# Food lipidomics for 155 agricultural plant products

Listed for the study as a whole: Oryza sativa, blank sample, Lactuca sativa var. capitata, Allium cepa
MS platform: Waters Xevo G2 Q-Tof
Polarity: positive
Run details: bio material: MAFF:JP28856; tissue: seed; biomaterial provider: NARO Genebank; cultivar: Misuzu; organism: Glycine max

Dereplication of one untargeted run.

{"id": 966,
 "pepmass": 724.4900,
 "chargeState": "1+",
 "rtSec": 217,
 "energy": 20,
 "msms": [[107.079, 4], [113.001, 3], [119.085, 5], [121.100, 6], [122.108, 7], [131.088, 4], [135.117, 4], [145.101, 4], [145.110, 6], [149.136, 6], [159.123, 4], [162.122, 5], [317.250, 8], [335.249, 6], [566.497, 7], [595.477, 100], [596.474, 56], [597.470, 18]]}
Ion formula C40H71NO8P+; adduct and structure open. Likely class: Glycerophospholipids. Confidence 0.98.
Annotated peaks: 119.085 = C9H11+; 135.117 = C10H15+; 145.101 = C11H13+; 317.250 = C21H33O2+; 595.477 = C39H63O4+ (loss of CH8NO4P)

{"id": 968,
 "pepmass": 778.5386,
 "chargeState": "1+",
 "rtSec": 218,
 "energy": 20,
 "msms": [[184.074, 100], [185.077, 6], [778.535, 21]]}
Ion C44H77NO8P+, likely [M+H]+ of C44H76NO8P; structure open. Likely class: Glycerophospholipids. Confidence 0.96.
Annotated peaks: 184.074 = C5H15NO4P+; 778.535 = precursor

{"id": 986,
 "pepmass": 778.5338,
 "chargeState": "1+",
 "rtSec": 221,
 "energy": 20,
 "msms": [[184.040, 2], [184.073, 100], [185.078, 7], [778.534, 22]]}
PC 36:6, C44H76NO8P, [M+H]+; phosphatidylcholine by its class-specific fragments.
Annotated peaks: 184.073 = C5H15NO4P+; 778.534 = precursor

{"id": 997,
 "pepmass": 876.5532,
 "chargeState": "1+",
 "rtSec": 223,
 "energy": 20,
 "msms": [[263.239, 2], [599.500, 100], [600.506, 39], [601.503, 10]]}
[M+NH4]+ of PI 36:4, C45H79O13P (rule-based lipid annotation).

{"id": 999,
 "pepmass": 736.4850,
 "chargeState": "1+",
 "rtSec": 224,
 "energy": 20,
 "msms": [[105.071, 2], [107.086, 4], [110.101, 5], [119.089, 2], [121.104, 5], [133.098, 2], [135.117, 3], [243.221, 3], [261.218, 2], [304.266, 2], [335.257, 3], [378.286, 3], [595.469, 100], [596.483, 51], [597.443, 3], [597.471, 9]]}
[M+H]+ of PE 36:6, C41H70NO8P (rule-based lipid annotation).
Annotated peaks: 596.483 = C35H67NO4P+ (loss of C6H4O4)

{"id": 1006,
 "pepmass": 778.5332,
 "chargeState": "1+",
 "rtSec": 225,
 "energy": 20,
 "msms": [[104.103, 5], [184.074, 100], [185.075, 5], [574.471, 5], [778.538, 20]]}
phosphatidylcholine; PC 36:6; C44H76NO8P; [M+H]+.
Annotated peaks: 184.074 = C5H15NO4P+; 778.538 = precursor

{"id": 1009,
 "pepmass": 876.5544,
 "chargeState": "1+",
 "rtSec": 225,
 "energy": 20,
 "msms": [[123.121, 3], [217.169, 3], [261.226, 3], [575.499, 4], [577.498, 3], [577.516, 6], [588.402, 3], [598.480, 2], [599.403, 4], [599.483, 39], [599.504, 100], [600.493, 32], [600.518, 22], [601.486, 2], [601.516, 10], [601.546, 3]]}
Ion formula C45H83NO13P+; adduct and structure open. Likely class: Glycerophospholipids. Confidence 0.95.
Annotated peaks: 599.504 = C39H67O4+

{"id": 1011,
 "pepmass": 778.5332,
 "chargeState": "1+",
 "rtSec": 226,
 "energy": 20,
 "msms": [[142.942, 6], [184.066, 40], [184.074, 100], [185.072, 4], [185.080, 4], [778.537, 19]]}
PC 36:6, C44H76NO8P, [M+H]+; phosphatidylcholine by its class-specific fragments. Only the total of carbons and double bonds is known.
Annotated peaks: 184.074 = C5H15NO4P+; 778.537 = precursor

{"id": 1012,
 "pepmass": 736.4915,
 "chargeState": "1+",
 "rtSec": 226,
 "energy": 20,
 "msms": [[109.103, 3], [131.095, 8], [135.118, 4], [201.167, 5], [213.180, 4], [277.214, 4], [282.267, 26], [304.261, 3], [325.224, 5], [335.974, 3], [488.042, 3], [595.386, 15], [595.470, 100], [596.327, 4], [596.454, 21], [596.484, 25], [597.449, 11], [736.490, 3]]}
[M+H]+ of PE 36:6, C41H70NO8P (rule-based lipid annotation).
Annotated peaks: 135.118 = C10H15+; 596.484 = C35H67NO4P+ (loss of C6H4O4); 736.490 = precursor

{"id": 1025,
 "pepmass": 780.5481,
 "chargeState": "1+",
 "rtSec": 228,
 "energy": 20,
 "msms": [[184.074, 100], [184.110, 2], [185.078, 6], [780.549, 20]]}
Ion C44H79NO8P+, likely [M+H]+ of C44H78NO8P; structure open. Likely class: Glycerophospholipids. Confidence 0.99.
Annotated peaks: 184.074 = C5H15NO4P+; 780.549 = precursor

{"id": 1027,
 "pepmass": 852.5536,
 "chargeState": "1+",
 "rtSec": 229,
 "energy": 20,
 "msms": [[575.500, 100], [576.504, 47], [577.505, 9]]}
PI 34:2, C43H79O13P, [M+NH4]+; phosphatidylinositol by its class-specific fragments.

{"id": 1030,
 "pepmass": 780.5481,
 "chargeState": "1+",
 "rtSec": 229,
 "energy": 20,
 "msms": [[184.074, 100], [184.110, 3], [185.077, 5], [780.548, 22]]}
Ion C44H79NO8P+, likely [M+H]+ of C44H78NO8P; structure open. Likely class: Glycerophospholipids. Confidence 0.90.
Annotated peaks: 184.074 = C5H15NO4P+; 780.548 = precursor

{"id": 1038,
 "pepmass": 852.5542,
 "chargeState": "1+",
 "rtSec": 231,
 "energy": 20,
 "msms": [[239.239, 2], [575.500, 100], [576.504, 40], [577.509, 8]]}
phosphatidylinositol; PI 34:2; C43H79O13P; [M+NH4]+.

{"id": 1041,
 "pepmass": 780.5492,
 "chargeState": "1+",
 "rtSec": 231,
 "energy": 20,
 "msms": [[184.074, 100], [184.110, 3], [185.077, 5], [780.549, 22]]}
Ion C44H79NO8P+, likely [M+H]+ of C44H78NO8P; structure open. Likely class: Glycerophospholipids. Confidence 0.99.
Annotated peaks: 184.074 = C5H15NO4P+; 780.549 = precursor

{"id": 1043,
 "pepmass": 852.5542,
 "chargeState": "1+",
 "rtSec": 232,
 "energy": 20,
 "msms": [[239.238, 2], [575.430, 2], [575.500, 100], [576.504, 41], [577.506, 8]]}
Level 3: PI 34:2 | C43H79O13P | [M+NH4]+.

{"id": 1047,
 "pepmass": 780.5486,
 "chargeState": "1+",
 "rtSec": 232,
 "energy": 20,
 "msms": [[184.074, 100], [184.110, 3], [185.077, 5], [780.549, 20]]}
Ion C44H79NO8P+, likely [M+H]+ of C44H78NO8P; structure open. Likely class: Glycerophospholipids. Confidence 0.99.
Annotated peaks: 184.074 = C5H15NO4P+; 780.549 = precursor

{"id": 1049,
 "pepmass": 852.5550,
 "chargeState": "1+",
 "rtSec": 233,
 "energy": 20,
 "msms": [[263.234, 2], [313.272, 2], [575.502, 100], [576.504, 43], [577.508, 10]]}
Lipid: PI 34:2 (C43H79O13P, [M+NH4]+). Only the total of carbons and double bonds is known.
Annotated peaks: 575.502 = C37H67O4+

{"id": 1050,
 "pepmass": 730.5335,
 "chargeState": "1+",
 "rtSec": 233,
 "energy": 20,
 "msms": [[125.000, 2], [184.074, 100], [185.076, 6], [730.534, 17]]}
Ion C40H77NO8P+, likely [M+H]+ of C40H76NO8P; structure open. Likely class: Glycerophospholipids. Confidence 0.94.
Annotated peaks: 184.074 = C5H15NO4P+; 730.534 = precursor

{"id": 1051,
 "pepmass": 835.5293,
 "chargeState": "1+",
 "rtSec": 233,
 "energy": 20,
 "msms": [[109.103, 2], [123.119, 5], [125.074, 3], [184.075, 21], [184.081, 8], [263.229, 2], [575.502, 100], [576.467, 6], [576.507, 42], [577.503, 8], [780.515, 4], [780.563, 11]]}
Ion C43H80O13P+, likely [M+H]+ of C43H79O13P; structure open. Likely class: Glycerophospholipids. Confidence 0.94.
Annotated peaks: 575.502 = C37H67O4+

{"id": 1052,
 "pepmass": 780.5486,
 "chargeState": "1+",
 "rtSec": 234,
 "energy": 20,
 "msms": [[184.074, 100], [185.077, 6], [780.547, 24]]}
Ion C44H79NO8P+, likely [M+H]+ of C44H78NO8P; structure open. Likely class: Glycerophospholipids. Confidence 0.99.
Annotated peaks: 184.074 = C5H15NO4P+; 780.547 = precursor
